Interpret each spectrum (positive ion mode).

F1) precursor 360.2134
1. 85.029 / 0.23 <C4H5O2+>
2. 86.097 / 0.07 <C5H12N+>
3. 97.029 / 0.07 <C5H5O2+>
4. 98.061 / 0.03
5. 99.056 / 0.03
6. 99.068 / 0.09
7. 109.030 / 0.03
8. 127.039 / 0.10 <C6H7O3+>
9. 145.050 / 0.13 <C6H9O4+>
10. 147.047 / 0.05
11. 163.039 / 0.08 <C9H7O3+>
12. 164.074 / 0.08
13. 171.149 / 0.07 <C9H19N2O+>
14. 181.134 / 1.00 <C10H17N2O+>
15. 182.137 / 0.12
16. 186.124 / 0.03
17. 187.087 / 0.04 <C11H11N2O+>
18. 199.144 / 0.03
19. 201.126 / 0.04
20. 204.102 / 0.03
21. 263.139 / 0.03
22. 343.187 / 0.06 <C16H27N2O6+ (NH3 lost)>
Call: Best ion formula, uncertain: C16H30N3O6+. RT 138 s.

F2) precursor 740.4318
1. 109.029 / 0.02
2. 112.076 / 0.02 <C6H10NO+>
3. 127.040 / 0.02
4. 140.068 / 0.16
5. 141.073 / 0.02
6. 147.046 / 0.06 <C6H8FO3+>
7. 162.055 / 0.12 <C9H8NO2+>
8. 177.057 / 0.02
9. 190.053 / 0.05
10. 204.104 / 0.02
11. 207.067 / 0.02
12. 208.063 / 0.02
13. 324.195 / 0.04
14. 349.220 / 0.09
15. 354.200 / 0.15
16. 452.253 / 0.01
17. 460.296 / 0.04
18. 579.373 / 0.02
19. 696.418 / 0.06 <C38H54F2N6O4+•>
20. 697.418 / 0.02
21. 722.422 / 0.07 <C39H54F2N7O4+ (H2O lost)>
22. 740.433 / 1.00 <C39H56F2N7O5+ (precursor)>
Call: Level 4: C39H55F2N7O5 | [M+H]+. RT 143 s.

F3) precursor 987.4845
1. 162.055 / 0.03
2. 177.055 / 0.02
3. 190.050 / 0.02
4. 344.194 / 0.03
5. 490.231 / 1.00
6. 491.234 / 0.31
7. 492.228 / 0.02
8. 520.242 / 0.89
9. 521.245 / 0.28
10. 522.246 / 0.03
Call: Unknown. RT 155 s.

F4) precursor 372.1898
1. 85.029 / 0.01 <C4H5O2+>
2. 86.096 / 0.10 <C5H12N+>
3. 89.060 / 0.05
4. 102.091 / 0.03 <C5H12NO+>
5. 120.082 / 0.01
6. 123.118 / 0.02
7. 127.040 / 0.01 <C7H6NNa+•>
8. 133.087 / 0.02
9. 141.104 / 0.02
10. 146.120 / 0.02
11. 147.046 / 0.02
12. 155.120 / 0.03
13. 167.073 / 0.05 <C12H9N+•>
14. 168.076 / 0.01
15. 177.057 / 0.02 <C13H7N+•>
16. 183.114 / 0.03
17. 187.078 / 0.01
18. 193.139 / 0.03
19. 200.139 / 0.12 <C9H18N3O2+>
20. 211.115 / 0.01
21. 228.134 / 0.03 <C10H18N3O3+>
22. 372.189 / 1.00 <C18H27N3NaO4+ (precursor)>
Call: C18H27N3NaO4+; most likely C18H27N3O4 as [M+Na]+. No structure assigned. This ion alone may not settle the call. RT 157 s.

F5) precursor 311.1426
1. 84.045 / 0.03
2. 84.961 / 0.03
3. 86.097 / 0.07 <C5H12N+>
4. 104.053 / 0.85 <C4H10NS+>
5. 105.070 / 0.13 <C8H9+>
6. 120.081 / 0.56 <C8H10N+>
7. 121.085 / 0.03
8. 147.046 / 0.05
9. 151.039 / 0.16 <C8H7O3+>
10. 163.076 / 0.04 <C10H11O2+>
11. 177.057 / 0.02
12. 180.102 / 1.00 <C10H14NO2+>
13. 181.105 / 0.12
14. 192.913 / 0.05
15. 207.067 / 0.03
16. 210.925 / 0.02
17. 230.143 / 0.02
18. 248.904 / 0.09
19. 263.144 / 0.07
20. 266.915 / 0.07
21. 288.930 / 0.03
Call: C15H23N2O3S+; most likely C15H22N2O3S as [M+H]+. No structure assigned. Class: Carboxylic acids and derivatives. RT 161 s.
Ranked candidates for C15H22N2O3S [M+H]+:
- 0.22 COC(=O)C(Cc1ccccc1)NC(=O)C(N)CCSC (in silico)
- 0.78 none of these

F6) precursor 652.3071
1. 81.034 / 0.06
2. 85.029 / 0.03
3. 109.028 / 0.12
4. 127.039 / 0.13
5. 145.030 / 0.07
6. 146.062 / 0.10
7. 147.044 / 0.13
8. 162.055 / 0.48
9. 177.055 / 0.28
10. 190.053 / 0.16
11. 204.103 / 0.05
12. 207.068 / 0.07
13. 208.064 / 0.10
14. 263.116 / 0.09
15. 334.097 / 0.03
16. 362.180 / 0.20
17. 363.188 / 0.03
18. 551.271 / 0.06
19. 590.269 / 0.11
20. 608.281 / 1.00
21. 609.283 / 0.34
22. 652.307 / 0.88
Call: No confident match or formula. RT 172 s.

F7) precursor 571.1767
1. 86.097 / 0.05
2. 109.029 / 0.08 <C6H5O2+>
3. 127.040 / 0.04 <C6H7O3+>
4. 145.028 / 0.21 <C9H5O2+>
5. 146.060 / 0.13
6. 147.044 / 0.19 <C9H7O2+>
7. 162.055 / 0.48
8. 163.039 / 0.07 <C9H7O3+>
9. 169.136 / 0.04
10. 177.055 / 0.67 <C10H9O3+>
11. 178.060 / 0.06
12. 190.050 / 0.12
13. 204.102 / 0.13
14. 207.069 / 0.06
15. 208.065 / 0.07
16. 220.101 / 0.04
17. 232.071 / 0.18 <C11H13NaO4+•>
18. 233.077 / 0.08
19. 292.206 / 0.06
20. 361.090 / 0.11
21. 454.240 / 0.04
22. 571.178 / 1.00 <C27H32NaO12+ (precursor)>
Call: C27H32NaO12+; most likely C27H32O12 as [M+Na]+. No structure assigned. RT 173 s.
Ranked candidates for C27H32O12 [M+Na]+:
- 0.18 COc1cc(C=CC(=O)OCC2OC(Oc3c(OC)cc(C=CCO)cc3OC)C(O)C(O)C2O)ccc1O (in silico)
- 0.82 none of these

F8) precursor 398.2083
1. 86.097 / 0.05 <C5H12N+>
2. 101.060 / 0.03
3. 111.045 / 0.02
4. 120.081 / 1.00 <C8H10N+>
5. 121.086 / 0.09
6. 129.056 / 0.05
7. 147.067 / 0.04
8. 163.078 / 0.04
9. 180.102 / 0.46 <C10H14NO2+>
10. 181.108 / 0.05
11. 191.118 / 0.34 <C11H15N2O+>
12. 192.123 / 0.02
13. 219.113 / 0.07 <C12H15N2O2+>
Call: C22H28N3O4+; most likely C22H27N3O4 as [M+H]+. No structure assigned. Class: Polypeptides. RT 188 s.
Ranked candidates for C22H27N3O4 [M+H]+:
- 0.16 COC(=O)C(Cc1ccccc1)NC(=O)C(Cc1ccccc1)NC(=O)C(C)N (in silico)
- 0.05 COC(=O)C(Cc1ccccc1)NC(=O)C(C)NC(=O)C(N)Cc1ccccc1 (in silico)
- 0.79 none of these

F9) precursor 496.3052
1. 86.097 / 0.11 <C5H12N+>
2. 104.107 / 0.18 <C5H14NO+>
3. 125.000 / 0.06 <C2H6O4P+>
4. 146.062 / 0.02
5. 177.055 / 0.04 <C10H9O3+>
6. 184.073 / 1.00 <C5H15NO4P+>
7. 185.077 / 0.06
8. 213.127 / 0.04
9. 478.292 / 0.06 <C23H45NO7P+ (H2O lost)>
Call: [M+H]+ of PC 15:0, C23H46NO8P. RT 190 s.

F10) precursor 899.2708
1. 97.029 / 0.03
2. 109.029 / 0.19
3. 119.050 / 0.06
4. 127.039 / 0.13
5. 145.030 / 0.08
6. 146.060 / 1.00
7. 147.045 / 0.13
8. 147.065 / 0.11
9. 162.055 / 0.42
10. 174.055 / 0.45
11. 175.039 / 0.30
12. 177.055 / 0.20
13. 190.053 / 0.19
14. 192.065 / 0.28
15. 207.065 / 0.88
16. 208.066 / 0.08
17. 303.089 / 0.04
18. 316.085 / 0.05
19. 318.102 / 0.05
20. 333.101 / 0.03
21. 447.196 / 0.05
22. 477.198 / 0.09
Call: Not annotated. RT 200 s.

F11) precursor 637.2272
1. 86.097 / 0.02
2. 109.029 / 0.02 <C6H5O2+>
3. 145.030 / 0.02
4. 146.061 / 0.03
5. 147.045 / 0.03
6. 162.057 / 0.03
7. 174.056 / 0.02
8. 177.057 / 0.10
9. 187.146 / 0.02
10. 207.067 / 0.02
11. 211.146 / 0.02
12. 239.145 / 0.02 <C17H19O+>
13. 315.765 / 0.02
14. 425.125 / 0.03 <C23H21O8+>
15. 440.144 / 0.31
16. 441.149 / 0.11
17. 637.224 / 1.00 <C32H38NaO12+ (precursor)>
Call: C32H38NaO12+; most likely C32H38O12 as [M+Na]+. No structure assigned. RT 206 s.
Ranked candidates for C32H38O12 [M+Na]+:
- 0.44 buddlenol C, COc1cc(C(O)C(CO)Oc2c(OC)cc(C3OCC4C(c5cc(OC)c(O)c(OC)c5)OCC34)cc2OC)ccc1O
- 0.04 COc1cc(C(O)C(OC)Oc2c(OC)cc(C3OCC4C(c5cc(OC)c(O)c(OC)c5)OCC34)cc2OC)ccc1O
- 0.04 COc1cc(C(O)C(CO)Oc2c(OC)cc(C3OC(c4cc(OC)c(O)c(OC)c4)C4COCC34)cc2OC)ccc1O
- 0.04 COc1cc(C2OCC3C(c4cc(OC)c(OC(CO)C(O)c5cccc(O)c5OC)c(OC)c4)OCC23)cc(OC)c1O
- 0.03 COc1ccc(C(O)C(CO)Oc2c(OC)cc(C3OCC4C(c5cc(OC)c(O)c(OC)c5)OCC34)cc2OC)cc1O
- 0.41 none of these

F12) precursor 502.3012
1. 85.029 / 0.06 <C4H5O2+>
2. 86.097 / 1.00 <C5H12N+>
3. 87.100 / 0.06
4. 89.060 / 0.07
5. 120.081 / 0.38 <C8H10N+>
6. 127.040 / 0.07 <C6H7O3+>
7. 143.119 / 0.17
8. 159.093 / 0.06
9. 171.115 / 0.15
10. 177.057 / 0.15 <C13H7N+•>
11. 183.149 / 0.60 <C10H19N2O+>
12. 202.086 / 0.70 <C12H12NO2+>
13. 203.091 / 0.08
14. 211.144 / 0.33 <C11H19N2O2+>
15. 217.134 / 0.35 <C13H17N2O+>
16. 219.113 / 0.39 <C12H15N2O2+>
17. 220.119 / 0.06
18. 245.128 / 0.29 <C14H17N2O2+>
19. 259.205 / 0.16 <C18H27O+>
20. 332.202 / 0.22 <C23H26NO+>
21. 356.259 / 0.07 <C23H34NO2+>
22. 358.218 / 0.14
Call: C26H40N5O5+; most likely C26H39N5O5 as [M+H]+. No structure assigned. Class: Polypeptides. RT 210 s.

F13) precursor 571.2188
1. 79.916 / 0.01
2. 115.064 / 0.01
3. 177.057 / 0.01
4. 345.172 / 0.01 <C20H25O5+>
5. 394.708 / 0.01
6. 409.162 / 0.26 <C22H26NaO6+>
7. 410.171 / 0.04
8. 571.215 / 1.00 <C28H36NaO11+ (precursor)>
Call: C28H36NaO11+; most likely C28H36O11 as [M+Na]+. No structure assigned. RT 228 s.

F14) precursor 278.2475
1. 79.055 / 0.13 <C6H7+>
2. 80.948 / 0.19
3. 81.070 / 0.20 <C6H9+>
4. 82.066 / 0.10 <C5H8N+>
5. 90.977 / 0.06
6. 91.054 / 0.18 <C7H7+>
7. 93.070 / 0.16 <C7H9+>
8. 95.086 / 0.22 <C7H11+>
9. 105.070 / 0.10 <C8H9+>
10. 107.050 / 0.09
11. 107.086 / 0.13 <C8H11+>
12. 109.102 / 0.08 <C8H13+>
13. 117.070 / 0.10 <C9H9+>
14. 119.087 / 0.07
15. 121.102 / 0.09
16. 133.103 / 0.06
17. 149.023 / 0.13
18. 166.087 / 0.12
19. 219.061 / 0.07
20. 248.242 / 0.09
21. 260.237 / 0.11 <C18H30N+ (H2O lost)>
22. 278.247 / 1.00 <C18H32NO+ (precursor)>
Call: Composition C18H32NO+; not identified further. RT 276 s.
Ranked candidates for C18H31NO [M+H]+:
- 0.09 Lepadin B, CCCCC=CC=CC1CCCC2NC(C)C(O)CC12
- 0.91 none of these

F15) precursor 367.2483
1. 79.054 / 0.16 <C6H7+>
2. 81.070 / 0.23 <C6H9+>
3. 83.086 / 0.09 <C6H11+>
4. 93.071 / 0.13
5. 95.050 / 0.08 <C6H7O+>
6. 95.086 / 0.15 <C7H11+>
7. 97.101 / 0.25 <C7H13+>
8. 99.081 / 0.30 <C6H11O+>
9. 107.087 / 0.16
10. 109.103 / 0.10
11. 119.087 / 0.05 <C9H11+>
12. 121.102 / 0.04
13. 125.097 / 0.24 <C8H13O+>
14. 133.102 / 0.08
15. 135.082 / 0.05
16. 135.118 / 0.04
17. 139.113 / 0.04
18. 189.115 / 0.10
19. 275.200 / 0.18 <C18H27O2+ (C3H8O3 lost)>
20. 293.211 / 1.00 <C18H29O3+ (C3H6O2 lost)>
21. 294.214 / 0.22
22. 367.247 / 0.41 <C21H35O5+ (precursor)>
Call: Composition C21H35O5+; not identified further. RT 290 s.

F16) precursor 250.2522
1. 79.054 / 0.20 <C6H7+>
2. 80.949 / 0.02
3. 81.070 / 0.17 <C6H9+>
4. 82.065 / 0.11 <C5H8N+>
5. 83.086 / 0.04 <C6H11+>
6. 91.055 / 0.04 <C7H7+>
7. 93.070 / 0.13 <C7H9+>
8. 95.050 / 0.02
9. 95.086 / 0.12 <C7H11+>
10. 104.107 / 0.09
11. 107.086 / 0.08 <C8H11+>
12. 109.102 / 0.06
13. 121.101 / 0.11 <C9H13+>
14. 123.118 / 0.02 <C9H15+>
15. 129.071 / 0.02
16. 135.080 / 0.07
17. 135.118 / 0.06
18. 147.118 / 0.02
19. 149.135 / 0.02
20. 224.094 / 0.02
21. 233.229 / 0.02
22. 250.253 / 1.00 <C17H32N+ (precursor)>
Call: Composition C17H32N+; not identified further. RT 291 s.

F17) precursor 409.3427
1. 81.070 / 0.03
2. 84.081 / 1.00 <C5H10N+>
3. 85.084 / 0.07
4. 95.086 / 0.03
5. 129.102 / 0.03
6. 130.086 / 0.13 <C6H12NO2+>
7. 147.113 / 0.07 <C6H15N2O2+>
8. 322.310 / 0.15 <C21H40NO+ (C3H5NO2 lost)>
9. 323.313 / 0.02
10. 346.311 / 0.08 <C23H40NO+ (CH5NO2 lost)>
11. 347.314 / 0.03
12. 393.384 / 0.07
13. 409.343 / 0.23 <C24H45N2O3+ (precursor)>
Call: C24H45N2O3+; most likely C24H44N2O3 as [M+H]+. No structure assigned. Class: Carboxylic acids and derivatives. RT 301 s.

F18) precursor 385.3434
1. 81.071 / 0.05 <C6H9+>
2. 84.081 / 1.00 <C5H10N+>
3. 85.085 / 0.06
4. 95.086 / 0.05 <C7H11+>
5. 130.086 / 0.14 <C6H12NO2+>
6. 132.104 / 0.05
7. 147.115 / 0.05
8. 322.312 / 0.08 <C21H40NO+ (CH5NO2 lost)>
9. 349.241 / 0.07
10. 385.342 / 0.18 <C22H45N2O3+ (precursor)>
Call: C22H45N2O3+; most likely C22H44N2O3 as [M+H]+. No structure assigned. Class: Carboxylic acids and derivatives. RT 308 s.
Ranked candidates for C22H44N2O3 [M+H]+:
- 0.18 2-amino-6-(hexadecanoylamino)hexanoic acid, CCCCCCCCCCCCCCCC(=O)NCCCCC(N)C(=O)O
- 0.12 Lys-C16:0, CCCCCCCCCCCCCCCC(=O)NC(CCCCN)C(=O)O
- 0.70 none of these

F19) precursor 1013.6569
1. 86.097 / 0.13 <C5H12N+>
2. 104.107 / 1.00 <C5H14NO+>
3. 105.111 / 0.05
4. 146.982 / 0.16 <C2H5NaO4P+>
5. 184.074 / 0.06
6. 313.273 / 0.07
7. 459.248 / 0.47
8. 460.252 / 0.10
9. 518.322 / 0.45
10. 519.325 / 0.13
Call: Composition C48H100N2NaO14P2+; not identified further. Class: Glycerophospholipids. RT 309 s.

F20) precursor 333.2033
1. 89.060 / 0.01
2. 98.984 / 0.02
3. 173.021 / 0.01
4. 195.099 / 0.04 <C9H16NaO3+>
5. 315.193 / 0.37 <C18H28NaO3+ (H2O lost)>
6. 316.196 / 0.09
7. 333.203 / 1.00 <C18H30NaO4+ (precursor)>
Call: C18H30NaO4+; most likely C18H30O4 as [M+Na]+. No structure assigned. RT 312 s.

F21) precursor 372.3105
1. 81.070 / 0.06 <C6H9+>
2. 83.086 / 0.05 <C6H11+>
3. 88.076 / 0.05
4. 93.071 / 0.03
5. 95.086 / 0.08 <C7H11+>
6. 97.101 / 0.04 <C7H13+>
7. 107.087 / 0.02
8. 109.101 / 0.04 <C8H13+>
9. 116.071 / 1.00 <C5H10NO2+>
10. 117.074 / 0.05
11. 119.087 / 0.03
12. 121.102 / 0.02
13. 123.118 / 0.02
14. 134.081 / 0.13 <C5H12NO3+>
15. 137.098 / 0.02
16. 151.114 / 0.02
17. 275.204 / 0.03
Call: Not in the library, but it fragments like GABA-C16:0 (CCCCCCCCCCCCCCCC(=O)NCCCC(=O)O) offset by +30.0106 = +CH2O. Likely C21H41NO4, observed as [M+H]+. The formula is firmer than the structure. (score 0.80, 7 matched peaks). RT 317 s.

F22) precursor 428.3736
1. 81.070 / 0.04 <C6H9+>
2. 83.086 / 0.03
3. 86.060 / 0.07 <C4H8NO+>
4. 87.081 / 0.79 <C5H11O+>
5. 88.076 / 0.34 <C4H10NO+>
6. 88.084 / 0.05
7. 95.086 / 0.05 <C7H11+>
8. 109.101 / 0.03
9. 142.123 / 0.21 <C8H16NO+>
10. 166.053 / 0.02
11. 174.149 / 0.22 <C9H20NO2+>
12. 175.152 / 0.03
13. 280.263 / 0.07 <C18H34NO+>
14. 298.273 / 0.07 <C18H36NO2+>
15. 306.279 / 0.03
16. 324.290 / 0.08 <C20H38NO2+>
17. 342.300 / 0.12 <C20H40NO3+ (C5H10O lost)>
18. 343.304 / 0.03
19. 366.300 / 0.03
20. 396.347 / 0.23 <C24H46NO3+ (CH4O lost)>
21. 397.351 / 0.08
22. 428.373 / 1.00 <C25H50NO4+ (precursor)>
Call: Composition C25H50NO4+; not identified further. RT 322 s.

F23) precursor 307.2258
1. 79.054 / 0.03 <C6H7+>
2. 81.070 / 0.12 <C6H9+>
3. 83.086 / 0.03 <C6H11+>
4. 93.070 / 0.04 <C7H9+>
5. 95.049 / 0.07 <C6H7O+>
6. 95.086 / 0.14 <C7H11+>
7. 97.101 / 0.03 <C7H13+>
8. 99.080 / 0.03 <C6H11O+>
9. 105.070 / 0.03 <C8H9+>
10. 107.086 / 0.05 <C8H11+>
11. 109.101 / 0.08 <C8H13+>
12. 119.086 / 0.03 <C9H11+>
13. 121.101 / 0.04 <C9H13+>
14. 123.117 / 0.03 <C9H15+>
15. 133.101 / 0.03 <C10H13+>
16. 151.112 / 0.16 <C10H15O+>
17. 163.112 / 0.04 <C11H15O+>
18. 165.128 / 0.04 <C11H17O+>
19. 177.128 / 0.04 <C12H17O+>
20. 275.200 / 0.06 <C18H27O2+ (CH4O lost)>
21. 277.220 / 0.04
22. 307.226 / 1.00 <C19H31O3+ (precursor)>
Call: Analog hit: FA 18:3;O2 | [M+H-H2O]+ | delta +14.0157 | +CH2. Ion formula C19H31O3+. Most simply one more CH2 (methylated form or homolog), position undetermined. The link is tentative. RT 324 s.

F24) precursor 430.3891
1. 75.027 / 0.04
2. 83.086 / 0.04 <C6H11+>
3. 86.060 / 0.08 <C4H8NO+>
4. 87.081 / 0.78 <C5H11O+>
5. 88.076 / 0.30 <C4H10NO+>
6. 88.084 / 0.05
7. 95.086 / 0.03 <C7H11+>
8. 142.123 / 0.21 <C8H16NO+>
9. 149.027 / 0.03
10. 166.053 / 0.16
11. 169.026 / 0.03
12. 174.149 / 0.22 <C9H20NO2+>
13. 282.279 / 0.10 <C18H36NO+>
14. 300.289 / 0.10 <C18H38NO2+>
15. 308.294 / 0.05
16. 322.310 / 0.03
17. 326.305 / 0.09 <C20H40NO2+>
18. 344.316 / 0.10 <C20H42NO3+ (C5H10O lost)>
19. 368.316 / 0.18 <C22H42NO3+ (C3H10O lost)>
20. 398.363 / 0.21 <C24H48NO3+ (CH4O lost)>
21. 399.366 / 0.07
22. 430.389 / 1.00 <C25H52NO4+ (precursor)>
Call: Best ion formula, uncertain: C25H52NO4+. RT 333 s.

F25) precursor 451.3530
1. 81.070 / 0.09 <C6H9+>
2. 89.060 / 0.11
3. 90.056 / 0.08 <C3H8NO2+>
4. 95.086 / 0.11 <C7H11+>
5. 97.102 / 0.03
6. 109.101 / 0.08 <C8H13+>
7. 113.000 / 0.07
8. 119.087 / 0.04
9. 121.103 / 0.05
10. 123.118 / 0.05 <C9H15+>
11. 133.088 / 0.06
12. 135.119 / 0.05
13. 169.026 / 0.15
14. 257.230 / 0.08
15. 334.310 / 1.00 <C22H40NO+>
16. 335.313 / 0.28
17. 339.290 / 0.14 <C21H39O3+>
18. 340.295 / 0.02
19. 362.306 / 0.28 <C23H40NO2+ (C3H7NO2 lost)>
20. 363.310 / 0.08
21. 376.325 / 0.07
22. 447.355 / 0.05
Call: C26H47N2O4+; most likely C26H46N2O4 as [M+H]+. No structure assigned. Class: Carboxylic acids and derivatives. RT 336 s.

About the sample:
Organism or sample type: Zea mays with Bacillus subtilis
Acquired on: Q-Exactive
Preparation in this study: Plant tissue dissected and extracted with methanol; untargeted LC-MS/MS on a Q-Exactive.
Treatment: Bacillus subtilis inoculation
Material: corn plant tissue
Extract: methanol
Study: Corn-Bacillus Interaction V
Tags: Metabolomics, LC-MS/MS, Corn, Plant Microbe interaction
